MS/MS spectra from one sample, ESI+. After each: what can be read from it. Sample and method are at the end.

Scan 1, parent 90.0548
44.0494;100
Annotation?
Ion formula C3H8NO2+; adduct and structure open. tR 790 s. Energy setting: 50.
Structure candidates for C3H7NO2 [M+H]+, most likely first: Alanine, CC(N)C(=O)O: 0.05 | Sarcosine, CNCC(=O)O: 0.05 | beta-Alanine, NCCC(=O)O: 0.05 | Methylglycinate, COC(=O)CN: 0.03 | something else: 0.82

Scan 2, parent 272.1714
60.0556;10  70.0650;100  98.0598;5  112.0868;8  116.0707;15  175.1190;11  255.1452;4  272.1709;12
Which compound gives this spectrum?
Main product ions: 175.1190 C6H15N4O2+, 116.0707 C5H10NO2+, 112.0868 C5H10N3+, 70.0650 C4H8N+. Ion C11H22N5O3+, likely [M+H]+ of C11H21N5O3; structure open. Likely class: Carboxylic acids and derivatives. tR 790 s. Energy setting: 50.
Structure candidates for C11H21N5O3 [M+H]+, most likely first: NC(N)=NCCCC(N)C(=O)N1CCCC1C(=O)O: 0.40 | Prolylarginine, N=C(N)NCCCC(NC(=O)C1CCCN1)C(=O)O: 0.07 | something else: 0.53

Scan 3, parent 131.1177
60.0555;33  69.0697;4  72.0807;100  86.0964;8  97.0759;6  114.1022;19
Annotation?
Peaks explained: 97.0759 C5H9N2+, 86.0964 C5H12N+, 72.0807 C4H10N+. Ion C6H15N2O+, likely [M+H]+ of C6H14N2O; structure open. tR 790 s. Energy setting: 50.

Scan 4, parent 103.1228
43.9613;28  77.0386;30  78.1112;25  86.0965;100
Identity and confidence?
Ion formula C5H15N2+; adduct and structure open. Possibly formed in the source. tR 791 s. Energy setting: 50.

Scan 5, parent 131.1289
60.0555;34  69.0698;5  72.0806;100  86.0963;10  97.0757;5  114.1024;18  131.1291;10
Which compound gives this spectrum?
[M+H]+ of C5H14N4: Agmatine, N=C(N)NCCCCN. Likely class: Organonitrogen compounds. tR 791 s. Energy setting: 50.
Structure candidates for C5H14N4 [M+H]+, most likely first: Agmatine, N=C(N)NCCCCN: 0.94 | something else: 0.06

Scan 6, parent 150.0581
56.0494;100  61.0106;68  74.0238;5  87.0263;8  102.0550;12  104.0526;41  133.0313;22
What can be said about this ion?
Fragments: 61.0106 C2H5S+, 56.0494 C3H6N+. [M+H]+, C5H11NO2S, C(=O)(O)C(N)CCSC, Methionine [level 2]. Class: Organic acids and derivatives / Carboxylic acids and derivatives. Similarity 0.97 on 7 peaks. tR 791 s. Energy setting: 50.

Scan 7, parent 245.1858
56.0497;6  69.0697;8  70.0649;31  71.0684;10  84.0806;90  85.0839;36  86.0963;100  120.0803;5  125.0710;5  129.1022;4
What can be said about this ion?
Assigned ions: 86.0963 C5H12N+, 84.0806 C5H10N+, 70.0649 C4H8N+, 69.0697 C5H9+. Ion C12H25N2O3+, likely [M+H]+ of C12H24N2O3; structure open. Likely class: Carboxylic acids and derivatives. tR 791 s. Energy setting: 50.

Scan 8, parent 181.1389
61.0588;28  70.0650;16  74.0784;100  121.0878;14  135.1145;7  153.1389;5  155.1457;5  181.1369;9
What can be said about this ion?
No confident match or formula. tR 791 s. Energy setting: 50.

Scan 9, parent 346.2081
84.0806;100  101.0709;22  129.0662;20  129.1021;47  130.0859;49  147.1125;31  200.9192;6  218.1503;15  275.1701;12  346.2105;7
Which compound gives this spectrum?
Peaks explained: 130.0859 C6H12NO2+, 84.0806 C5H10N+. Ion C14H28N5O5+, likely [M+H]+ of C14H27N5O5; structure open. Likely class: Polypeptides. tR 791 s. Energy setting: 50.
Structure candidates for C14H27N5O5 [M+H]+, most likely first: CC(N)C(=O)NCC(=O)NC(C)C(=O)NC(CCCCN)C(=O)O (in silico): 0.18 | something else: 0.82

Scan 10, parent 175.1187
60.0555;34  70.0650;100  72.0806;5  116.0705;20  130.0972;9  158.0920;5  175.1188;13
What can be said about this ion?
Putatively Arginine (C6H14N4O2, [M+H]+): C(N)(CCCNC(=N)N)C(=O)O. (Organic acids and derivatives > Carboxylic acids and derivatives). tR 792 s. Energy setting: 50.

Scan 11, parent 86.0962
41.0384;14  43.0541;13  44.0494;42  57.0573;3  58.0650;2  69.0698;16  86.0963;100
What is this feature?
Assigned ions: 69.0698 C5H9+, 44.0494 C2H6N+. Ion formula C5H12N+; adduct and structure open. tR 792 s. Energy setting: 50.

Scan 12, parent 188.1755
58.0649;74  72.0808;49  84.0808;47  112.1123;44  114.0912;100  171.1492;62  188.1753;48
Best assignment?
Fragments: 171.1492 C9H19N2O+, 114.0912 C6H12NO+, 72.0808 C4H10N+, 58.0649 C3H8N+. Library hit: N8-Acetylspermidine; C9H21N3O; [M+H]+; CC(O)=NCCCCNCCCN. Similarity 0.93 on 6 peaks. tR 792 s. Energy setting: 50.

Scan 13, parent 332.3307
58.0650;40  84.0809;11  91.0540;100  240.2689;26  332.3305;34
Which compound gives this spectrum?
Fragment formulas: 240.2689 C16H34N+, 91.0540 C7H7+, 84.0809 C5H10N+, 58.0650 C3H8N+. Ion formula C23H42N+; adduct and structure open. Likely class: Benzene and substituted derivatives. tR 792 s. Energy setting: 50.

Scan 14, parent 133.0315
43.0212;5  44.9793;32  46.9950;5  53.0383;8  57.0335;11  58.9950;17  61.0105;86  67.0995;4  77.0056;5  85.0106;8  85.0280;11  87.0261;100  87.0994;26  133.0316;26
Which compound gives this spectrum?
Fragment formulas: 87.0261 C4H7S+, 61.0105 C2H5S+. Ion formula C5H9O2S+; adduct and structure open. tR 792 s. Energy setting: 50.

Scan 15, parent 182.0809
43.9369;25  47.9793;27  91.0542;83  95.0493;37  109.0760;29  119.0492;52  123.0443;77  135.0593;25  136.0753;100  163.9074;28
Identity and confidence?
Losses: CH2O2 (formic acid (or H2O + CO)) to 136.0753. Characteristic ions: 136.0753 tyrosine immonium, 91.0542 benzyl/tropylium. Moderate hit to Tyrosine, NC(Cc1ccc(O)cc1)C(=O)O; C9H11NO3 as [M+H]+. The formula is firmer than the structure. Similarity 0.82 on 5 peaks. tR 792 s. Energy setting: 50.

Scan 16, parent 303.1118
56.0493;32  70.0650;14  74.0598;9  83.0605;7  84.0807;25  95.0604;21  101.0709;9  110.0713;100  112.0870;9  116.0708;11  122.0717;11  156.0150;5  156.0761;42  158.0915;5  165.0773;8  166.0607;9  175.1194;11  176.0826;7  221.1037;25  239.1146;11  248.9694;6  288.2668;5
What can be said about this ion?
Assigned ions: 156.0761 C6H10N3O2+, 110.0713 C5H8N3+, 56.0493 C3H6N+. Ion C11H19N4O4S+, likely [M+H]+ of C11H18N4O4S; structure open. Likely class: Carboxylic acids and derivatives. tR 793 s. Energy setting: 50.
Structure candidates for C11H18N4O4S [M+H]+, most likely first: CS(=O)CCC(N)C(=O)NC(Cc1cnc[nH]1)C(=O)O (in silico): 0.22 | something else: 0.78

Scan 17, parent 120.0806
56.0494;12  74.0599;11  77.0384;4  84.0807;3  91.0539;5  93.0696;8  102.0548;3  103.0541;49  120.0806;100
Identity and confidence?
Fragment formulas: 103.0541 C8H7+, 93.0696 C7H9+, 91.0539 C7H7+, 56.0494 C3H6N+. Ion formula C8H10N+; adduct and structure open. Possibly formed in the source. tR 793 s. Energy setting: 50.

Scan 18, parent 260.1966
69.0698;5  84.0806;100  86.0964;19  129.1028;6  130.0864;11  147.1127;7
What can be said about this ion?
Main product ions: 147.1127 C6H15N2O2+, 130.0864 C6H12NO2+, 129.1028 C6H13N2O+, 86.0964 C5H12N+, 84.0806 C5H10N+. Level 2: H-Lys-Leu-OH | C12H25N3O3 | [M+H]+ | CC(C)CC(NC(=O)C(N)CCCCN)C(=O)O Alternative with the same formula: Lysyl-Isoleucine (CCC(C)C(NC(=O)C(N)CCCCN)C(=O)O). Belongs to Organic acids and derivatives > Carboxylic acids and derivatives. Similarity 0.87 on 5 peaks. tR 793 s. Energy setting: 50.

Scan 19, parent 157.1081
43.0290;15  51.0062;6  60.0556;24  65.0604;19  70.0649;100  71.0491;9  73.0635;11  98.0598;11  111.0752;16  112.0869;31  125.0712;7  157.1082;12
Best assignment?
Main product ions: 112.0869 C5H10N3+, 70.0649 C4H8N+. Ion formula C6H13N4O+; adduct and structure open. Likely class: Carboxylic acids and derivatives. tR 793 s. Energy setting: 50.
Structure candidates, most likely first: Arginine, NC(N)=NCCCC(N)C(=O)O as [M+H-H2O]+: 0.30 | 2-(2-oxopiperidin-3-yl)guanidine, NC(N)=NC1CCCNC1=O as [M+H]+: 0.06 | 3-amino-2-oxopiperidine-1-carboximidamide, N=C(N)N1CCCC(N)C1=O as [M+H]+: 0.06 | something else: 0.58

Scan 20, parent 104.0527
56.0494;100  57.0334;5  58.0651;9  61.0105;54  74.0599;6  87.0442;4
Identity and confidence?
Peaks explained: 61.0105 C2H5S+, 56.0494 C3H6N+. Ion formula C4H10NS+; adduct and structure open. Possibly formed in the source. tR 793 s. Energy setting: 50.

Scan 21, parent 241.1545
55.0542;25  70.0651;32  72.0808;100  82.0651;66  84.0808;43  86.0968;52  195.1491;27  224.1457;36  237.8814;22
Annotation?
Main product ions: 86.0968 C5H12N+, 82.0651 C5H8N+, 72.0808 C4H10N+. Ion C12H21N2O3+, likely [M+H]+ of C12H20N2O3; structure open. tR 793 s. Energy setting: 50.

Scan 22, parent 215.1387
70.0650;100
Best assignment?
Ion formula C10H19N2O3+; adduct and structure open. Likely class: Carboxylic acids and derivatives. Possibly formed in the source. tR 794 s. Energy setting: 50.

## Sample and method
Mass spectrometer: Thermo Orbitrap Exploris 240
Run type: pooled QC
Sample: material: Bacterial cells
Data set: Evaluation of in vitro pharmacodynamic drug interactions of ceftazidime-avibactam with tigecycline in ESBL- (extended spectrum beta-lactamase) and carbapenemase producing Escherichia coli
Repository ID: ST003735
